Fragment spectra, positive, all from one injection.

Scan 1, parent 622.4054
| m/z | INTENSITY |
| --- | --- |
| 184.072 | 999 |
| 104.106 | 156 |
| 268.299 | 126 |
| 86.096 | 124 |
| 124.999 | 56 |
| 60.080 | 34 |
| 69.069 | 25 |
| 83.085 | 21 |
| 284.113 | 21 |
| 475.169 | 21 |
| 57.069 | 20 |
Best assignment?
Likely formula C31H61NO9P ([M]+, ion C31H61NO9P+). Class: Glycerophospholipids. Observed at 13.6 min.
Annotated peaks: 86.096 C5H12N+; 104.106 C5H14NO+; 124.999 C2H6O4P+; 184.072 C5H15NO4P+

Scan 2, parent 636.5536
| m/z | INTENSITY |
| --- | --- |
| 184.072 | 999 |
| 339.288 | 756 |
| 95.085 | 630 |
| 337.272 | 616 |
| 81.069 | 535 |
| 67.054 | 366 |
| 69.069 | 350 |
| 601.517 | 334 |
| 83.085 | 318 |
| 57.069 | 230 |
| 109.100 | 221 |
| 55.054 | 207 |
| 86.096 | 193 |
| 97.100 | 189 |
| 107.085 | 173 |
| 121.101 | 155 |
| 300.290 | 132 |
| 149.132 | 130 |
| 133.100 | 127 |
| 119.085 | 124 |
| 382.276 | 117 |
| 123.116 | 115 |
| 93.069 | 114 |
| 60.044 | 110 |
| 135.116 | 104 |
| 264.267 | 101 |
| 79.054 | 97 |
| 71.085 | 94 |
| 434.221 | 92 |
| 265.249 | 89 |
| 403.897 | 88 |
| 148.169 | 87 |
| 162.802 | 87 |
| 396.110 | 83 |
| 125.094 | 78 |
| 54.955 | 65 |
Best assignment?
Level 4: C39H74NO5+. Observed at 13.5 min.
Annotated peaks: 55.054 C4H7+; 57.069 C4H9+; 67.054 C5H7+; 69.069 C5H9+; 71.085 C5H11+; 79.054 C6H7+; 81.069 C6H9+; 83.085 C6H11+; 93.069 C7H9+; 95.085 C7H11+; 97.100 C7H13+; 107.085 C8H11+; 109.100 C8H13+; 119.085 C9H11+; 121.101 C9H13+; 123.116 C9H15+; 125.094 C8H13O+; 133.100 C10H13+; 135.116 C10H15+; 149.132 C11H17+; 184.072 C9H12O4+•; 264.267 C18H34N+; 339.288 C21H39O3+

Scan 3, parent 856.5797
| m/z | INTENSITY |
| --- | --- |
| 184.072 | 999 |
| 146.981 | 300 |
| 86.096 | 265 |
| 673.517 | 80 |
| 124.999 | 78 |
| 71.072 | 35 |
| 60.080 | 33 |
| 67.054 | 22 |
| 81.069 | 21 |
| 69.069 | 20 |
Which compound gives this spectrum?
Ion formula C48H84NNaO8P+; adduct and structure open. Class: Glycerophospholipids. Another ion of the same compound would help confirm this. Observed at 13.6 min.
Annotated peaks: 86.096 C5H12N+; 146.981 C2H5NaO4P+

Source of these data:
Organism or sample type: Homo sapiens
Acquired on: Orbitrap Fusion Lumos
Preparation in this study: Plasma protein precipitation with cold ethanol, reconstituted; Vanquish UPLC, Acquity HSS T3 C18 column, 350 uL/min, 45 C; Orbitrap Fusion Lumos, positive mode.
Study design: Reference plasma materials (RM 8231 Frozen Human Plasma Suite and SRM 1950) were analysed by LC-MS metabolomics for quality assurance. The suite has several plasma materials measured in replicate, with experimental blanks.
This injection: group: suite 2 material A; extract: cold ethanol protein precipitation; method: C18 HSS T3, positive mode; material: plasma (NIST RM 8231 suite)
Study: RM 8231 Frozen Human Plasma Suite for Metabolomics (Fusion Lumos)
